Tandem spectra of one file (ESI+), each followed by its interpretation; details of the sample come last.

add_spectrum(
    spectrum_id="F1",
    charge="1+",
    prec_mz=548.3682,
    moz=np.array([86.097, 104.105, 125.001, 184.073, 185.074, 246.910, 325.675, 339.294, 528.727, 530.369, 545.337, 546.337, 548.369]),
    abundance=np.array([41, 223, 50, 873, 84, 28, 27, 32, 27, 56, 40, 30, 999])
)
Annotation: [M+H]+ of LPC 20:2, C28H54NO7P (rule-based lipid annotation). The chain is known only by its carbons and double bonds. Retention 5.0 min.

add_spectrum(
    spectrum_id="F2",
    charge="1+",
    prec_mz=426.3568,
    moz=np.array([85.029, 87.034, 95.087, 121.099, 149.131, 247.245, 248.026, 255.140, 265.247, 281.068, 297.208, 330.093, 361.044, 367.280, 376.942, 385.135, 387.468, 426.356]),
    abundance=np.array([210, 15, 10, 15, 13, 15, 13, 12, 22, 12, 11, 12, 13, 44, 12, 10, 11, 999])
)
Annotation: Ion formula C25H48NO4+; adduct and structure open. Retention 5.2 min.

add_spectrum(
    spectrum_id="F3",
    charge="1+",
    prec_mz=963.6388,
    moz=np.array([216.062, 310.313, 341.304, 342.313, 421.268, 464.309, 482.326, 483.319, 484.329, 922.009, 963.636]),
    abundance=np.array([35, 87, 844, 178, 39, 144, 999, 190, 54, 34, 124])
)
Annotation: Assigned ions: 482.326 C30H44NO4+, 342.313 C24H40N+, 341.304 C21H41O3+. Ion formula C46H97N2O14P2+; adduct and structure open. Retention 5.4 min.

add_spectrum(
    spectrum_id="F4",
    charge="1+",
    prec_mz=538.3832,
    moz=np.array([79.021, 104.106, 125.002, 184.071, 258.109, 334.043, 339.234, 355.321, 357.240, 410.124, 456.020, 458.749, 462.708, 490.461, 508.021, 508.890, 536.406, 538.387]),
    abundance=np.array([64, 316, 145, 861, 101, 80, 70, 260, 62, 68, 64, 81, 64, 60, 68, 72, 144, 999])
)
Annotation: Fragment formulas: 357.240 C16H38O6P+, 355.321 C22H43O3+, 258.109 C8H21NO6P+, 104.106 C5H14NO+. Fragments are those of a lysophosphatidylcholine. Mass fits LPC 19:0, C27H56NO7P, as [M+H]+. Retention 6.0 min.

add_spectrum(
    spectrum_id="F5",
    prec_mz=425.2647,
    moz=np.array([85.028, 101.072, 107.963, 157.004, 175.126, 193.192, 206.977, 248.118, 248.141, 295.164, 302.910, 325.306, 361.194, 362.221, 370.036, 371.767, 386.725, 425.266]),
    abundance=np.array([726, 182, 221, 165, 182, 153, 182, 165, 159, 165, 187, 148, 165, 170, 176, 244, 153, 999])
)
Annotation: No confident match or formula. Retention 6.2 min.

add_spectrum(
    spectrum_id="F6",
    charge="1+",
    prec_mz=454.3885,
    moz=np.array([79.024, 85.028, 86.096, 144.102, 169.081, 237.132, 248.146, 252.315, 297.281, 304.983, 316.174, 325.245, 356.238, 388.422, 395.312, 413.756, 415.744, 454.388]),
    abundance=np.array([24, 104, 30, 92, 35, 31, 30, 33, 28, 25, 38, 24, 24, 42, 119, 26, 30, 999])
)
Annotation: Peaks explained: 395.312 C24H43O4+, 144.102 C7H14NO2+, 86.096 C5H12N+, 85.028 C4H5O2+. Level 3: CAR 20:1 | C27H51NO4 | [M+H]+. Retention 6.2 min.

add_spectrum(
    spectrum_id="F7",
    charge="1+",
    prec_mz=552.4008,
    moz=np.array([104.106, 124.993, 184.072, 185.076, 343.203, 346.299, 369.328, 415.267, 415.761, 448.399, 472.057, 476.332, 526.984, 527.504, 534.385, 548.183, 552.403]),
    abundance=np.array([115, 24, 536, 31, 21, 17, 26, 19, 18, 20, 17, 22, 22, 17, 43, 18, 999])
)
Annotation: Main product ions: 184.072 C5H15NO4P+, 104.106 C5H14NO+. Level 3: LPC 20:0 | C28H58NO7P | [M+H]+. Retention 6.6 min.

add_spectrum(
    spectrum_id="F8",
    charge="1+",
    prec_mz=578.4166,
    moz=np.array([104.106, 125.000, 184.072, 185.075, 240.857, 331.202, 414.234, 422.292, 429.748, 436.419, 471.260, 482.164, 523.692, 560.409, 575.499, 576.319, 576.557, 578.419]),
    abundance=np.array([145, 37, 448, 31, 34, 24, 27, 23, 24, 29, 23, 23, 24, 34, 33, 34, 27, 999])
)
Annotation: Peaks explained: 184.072 C5H15NO4P+, 125.000 C2H6O4P+, 104.106 C5H14NO+. Level 3: LPC 22:1 | C30H60NO7P | [M+H]+. Retention 6.8 min.

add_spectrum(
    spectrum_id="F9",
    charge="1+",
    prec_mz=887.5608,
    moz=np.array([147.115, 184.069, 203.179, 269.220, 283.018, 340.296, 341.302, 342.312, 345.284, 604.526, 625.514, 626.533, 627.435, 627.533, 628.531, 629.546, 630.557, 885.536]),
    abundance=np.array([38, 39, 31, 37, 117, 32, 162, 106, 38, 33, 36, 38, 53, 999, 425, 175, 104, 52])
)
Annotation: Main product ions: 629.546 C41H73O4+, 627.533 C41H71O4+. Ion C47H84O13P+, likely [M+H]+ of C47H83O13P; structure open. Retention 7.1 min.

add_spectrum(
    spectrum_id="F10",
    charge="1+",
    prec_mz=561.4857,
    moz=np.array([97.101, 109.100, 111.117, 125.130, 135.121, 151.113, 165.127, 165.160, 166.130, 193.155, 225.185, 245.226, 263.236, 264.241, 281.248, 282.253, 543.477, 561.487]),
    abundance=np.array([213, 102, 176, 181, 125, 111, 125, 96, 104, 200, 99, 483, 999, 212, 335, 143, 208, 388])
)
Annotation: Fragments: 281.248 C18H33O2+, 263.236 C18H31O+, 245.226 C18H29+. Ion formula C36H65O4+; adduct and structure open. Retention 7.1 min.

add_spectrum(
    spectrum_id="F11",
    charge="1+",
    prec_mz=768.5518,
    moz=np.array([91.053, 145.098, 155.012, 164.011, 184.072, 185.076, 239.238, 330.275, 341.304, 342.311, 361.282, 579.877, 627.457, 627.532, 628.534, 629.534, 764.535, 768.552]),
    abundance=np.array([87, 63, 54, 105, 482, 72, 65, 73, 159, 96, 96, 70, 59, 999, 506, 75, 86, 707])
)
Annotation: Fragment formulas: 627.532 C41H71O4+, 341.304 C21H41O3+, 184.072 C5H15NO4P+, 164.011 C4H7NO4P+, 91.053 C7H7+. Ion formula C43H79NO8P+; adduct and structure open. Retention 7.6 min.

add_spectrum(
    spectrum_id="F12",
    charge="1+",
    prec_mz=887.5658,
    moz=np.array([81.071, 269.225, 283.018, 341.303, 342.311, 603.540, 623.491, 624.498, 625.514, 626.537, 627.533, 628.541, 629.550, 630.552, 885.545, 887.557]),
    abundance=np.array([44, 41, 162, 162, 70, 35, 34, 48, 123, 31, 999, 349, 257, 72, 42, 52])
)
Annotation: Assigned ions: 629.550 C41H73O4+, 627.533 C41H71O4+. Ion C47H84O13P+, likely [M+H]+ of C47H83O13P; structure open. Retention 7.8 min.

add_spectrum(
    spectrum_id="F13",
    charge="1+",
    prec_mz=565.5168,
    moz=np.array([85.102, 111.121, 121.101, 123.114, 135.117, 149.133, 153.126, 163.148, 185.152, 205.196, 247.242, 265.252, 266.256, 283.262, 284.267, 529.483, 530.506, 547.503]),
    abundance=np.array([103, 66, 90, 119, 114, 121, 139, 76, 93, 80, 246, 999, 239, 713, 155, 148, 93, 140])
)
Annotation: Fragments: 283.262 C18H35O2+, 265.252 C18H33O+, 247.242 C18H31+. Ion formula C36H69O4+; adduct and structure open. Retention 8.0 min.

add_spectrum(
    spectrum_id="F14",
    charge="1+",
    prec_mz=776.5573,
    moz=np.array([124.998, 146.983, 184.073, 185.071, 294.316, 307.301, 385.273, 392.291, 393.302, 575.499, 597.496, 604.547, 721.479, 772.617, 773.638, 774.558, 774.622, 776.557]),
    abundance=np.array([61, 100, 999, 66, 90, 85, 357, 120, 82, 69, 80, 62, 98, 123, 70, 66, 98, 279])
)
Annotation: Peaks explained: 597.496 C36H70O4P+, 575.499 C37H67O4+, 385.273 C25H37O3+, 294.316 C20H40N+, 184.073 C5H15NO4P+, 146.983 C4H4O4P+. Ion formula C45H79NO7P+; adduct and structure open. Retention 8.1 min.

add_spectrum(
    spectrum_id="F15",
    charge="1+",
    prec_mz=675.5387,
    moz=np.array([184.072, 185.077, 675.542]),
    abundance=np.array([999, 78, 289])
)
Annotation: sphingomyelin; SM 32:1;O2; C37H75N2O6P; [M+H]+. Retention 9.1 min.

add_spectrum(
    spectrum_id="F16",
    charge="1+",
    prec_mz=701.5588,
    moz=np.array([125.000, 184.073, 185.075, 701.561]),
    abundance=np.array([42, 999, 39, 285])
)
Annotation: Fragments are those of a sphingomyelin. Mass fits SM 34:2;O2, C39H77N2O6P, as [M+H]+. Retention 9.3 min.

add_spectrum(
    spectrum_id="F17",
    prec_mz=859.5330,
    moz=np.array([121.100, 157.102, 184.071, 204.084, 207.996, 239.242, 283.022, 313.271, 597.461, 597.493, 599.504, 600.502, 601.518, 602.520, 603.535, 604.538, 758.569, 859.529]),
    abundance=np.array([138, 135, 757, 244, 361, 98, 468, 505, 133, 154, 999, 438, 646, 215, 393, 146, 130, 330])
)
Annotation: No annotation. Retention 9.5 min.

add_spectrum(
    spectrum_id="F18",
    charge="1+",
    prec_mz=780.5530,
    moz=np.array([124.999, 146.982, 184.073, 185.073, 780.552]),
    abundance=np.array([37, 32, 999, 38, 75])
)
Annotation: Ion C44H79NO8P+, likely [M+H]+ of C44H78NO8P; structure open. Retention 9.6 min.

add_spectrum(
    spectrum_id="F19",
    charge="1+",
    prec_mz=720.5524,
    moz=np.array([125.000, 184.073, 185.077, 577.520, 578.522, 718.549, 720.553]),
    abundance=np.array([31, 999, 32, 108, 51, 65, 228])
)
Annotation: Level 3: PC 31:0 | C39H78NO8P | [M+H]+. Retention 9.7 min.

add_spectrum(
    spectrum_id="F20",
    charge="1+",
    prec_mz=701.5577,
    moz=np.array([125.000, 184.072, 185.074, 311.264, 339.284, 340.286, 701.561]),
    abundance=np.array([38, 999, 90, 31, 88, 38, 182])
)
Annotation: Fragments are those of a sphingomyelin. Mass fits SM 34:2;O2, C39H77N2O6P, as [M+H]+. Retention 9.7 min.

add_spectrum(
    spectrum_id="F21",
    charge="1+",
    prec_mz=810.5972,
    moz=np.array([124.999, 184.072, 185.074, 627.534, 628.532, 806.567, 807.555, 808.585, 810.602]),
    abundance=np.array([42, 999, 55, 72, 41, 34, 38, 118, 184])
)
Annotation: Fragments: 184.072 C5H15NO4P+, 124.999 C2H6O4P+. Ion C46H85NO8P+, likely [M+H]+ of C46H84NO8P; structure open. Retention 9.9 min.

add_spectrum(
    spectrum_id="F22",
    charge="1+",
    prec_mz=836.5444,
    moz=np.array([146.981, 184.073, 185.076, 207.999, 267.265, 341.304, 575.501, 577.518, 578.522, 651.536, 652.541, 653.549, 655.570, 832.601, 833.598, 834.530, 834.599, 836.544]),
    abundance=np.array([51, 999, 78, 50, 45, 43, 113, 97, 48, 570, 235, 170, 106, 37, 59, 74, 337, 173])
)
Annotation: Assigned ions: 653.549 C43H73O4+, 184.073 C5H15NO4P+. Ion C46H79NO10P+, likely [M+H]+ of C46H78NO10P; structure open. Likely class: Glycerophospholipids. Retention 10.3 min.

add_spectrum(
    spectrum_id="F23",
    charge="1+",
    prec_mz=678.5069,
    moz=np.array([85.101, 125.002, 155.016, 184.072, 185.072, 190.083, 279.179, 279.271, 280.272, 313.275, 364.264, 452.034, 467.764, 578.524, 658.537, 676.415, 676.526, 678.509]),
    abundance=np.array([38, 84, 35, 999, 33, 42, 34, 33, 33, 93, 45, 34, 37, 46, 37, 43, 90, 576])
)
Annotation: Assigned ions: 578.524 C33H73NO4P+, 364.264 C25H34NO+, 184.072 C5H15NO4P+. [M+H]+ of PC 28:0, C36H72NO8P (rule-based lipid annotation). Retention 10.3 min.

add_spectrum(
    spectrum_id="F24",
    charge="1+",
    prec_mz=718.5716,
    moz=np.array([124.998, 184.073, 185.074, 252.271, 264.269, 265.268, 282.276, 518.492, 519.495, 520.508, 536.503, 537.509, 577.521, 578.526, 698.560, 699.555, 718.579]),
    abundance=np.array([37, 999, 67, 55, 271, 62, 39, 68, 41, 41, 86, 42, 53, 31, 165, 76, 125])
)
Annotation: Assigned ions: 264.269 C18H34N+, 184.073 C5H15NO4P+. Lipid: PC O-32:1 (C40H80NO7P, [M+H]+). Only the total of carbons and double bonds is known. Retention 10.4 min.

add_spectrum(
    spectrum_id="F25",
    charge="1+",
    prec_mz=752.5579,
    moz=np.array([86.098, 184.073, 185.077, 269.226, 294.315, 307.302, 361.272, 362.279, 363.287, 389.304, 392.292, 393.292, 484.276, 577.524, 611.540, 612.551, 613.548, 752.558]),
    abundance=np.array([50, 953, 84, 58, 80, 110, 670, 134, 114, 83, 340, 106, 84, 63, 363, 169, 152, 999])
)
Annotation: Ion formula C43H79NO7P+; adduct and structure open. Retention 10.4 min.

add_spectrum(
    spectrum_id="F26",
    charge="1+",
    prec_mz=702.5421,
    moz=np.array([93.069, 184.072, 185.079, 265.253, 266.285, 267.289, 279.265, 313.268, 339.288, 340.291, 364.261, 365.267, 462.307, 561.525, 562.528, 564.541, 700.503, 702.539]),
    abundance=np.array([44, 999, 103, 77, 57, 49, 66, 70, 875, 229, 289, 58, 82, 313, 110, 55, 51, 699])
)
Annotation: Ion formula C39H77NO7P+; adduct and structure open. Likely class: Glycerophospholipids. Retention 10.4 min.

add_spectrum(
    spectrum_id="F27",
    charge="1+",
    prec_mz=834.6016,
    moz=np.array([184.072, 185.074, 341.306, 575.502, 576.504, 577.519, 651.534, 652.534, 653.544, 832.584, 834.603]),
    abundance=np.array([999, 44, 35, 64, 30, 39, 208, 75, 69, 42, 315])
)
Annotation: Fragment formulas: 575.502 C37H67O4+, 184.072 C5H15NO4P+. [M+H]+ of PC 40:6, C48H84NO8P. Retention 10.4 min.

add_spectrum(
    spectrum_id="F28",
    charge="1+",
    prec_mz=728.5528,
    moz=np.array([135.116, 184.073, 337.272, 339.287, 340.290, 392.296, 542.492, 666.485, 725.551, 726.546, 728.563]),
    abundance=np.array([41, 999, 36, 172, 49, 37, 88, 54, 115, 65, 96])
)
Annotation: Peaks explained: 339.287 C21H39O3+, 184.073 C5H15NO4P+. Ion formula C41H79NO7P+; adduct and structure open. Retention 10.5 min.

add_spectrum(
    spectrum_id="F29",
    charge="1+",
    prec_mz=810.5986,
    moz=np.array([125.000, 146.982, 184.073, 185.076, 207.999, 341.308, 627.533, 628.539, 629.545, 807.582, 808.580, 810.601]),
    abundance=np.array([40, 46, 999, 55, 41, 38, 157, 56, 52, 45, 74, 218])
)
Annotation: Main product ions: 627.533 C41H71O4+, 184.073 C5H15NO4P+. Ion C46H85NO8P+, likely [M+H]+ of C46H84NO8P; structure open. Retention 10.5 min.

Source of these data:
Species: Mus musculus
MS platform: maXis
Preparation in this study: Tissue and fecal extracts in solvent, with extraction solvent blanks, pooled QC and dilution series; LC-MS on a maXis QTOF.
Dataset: CalTech murine model autism study
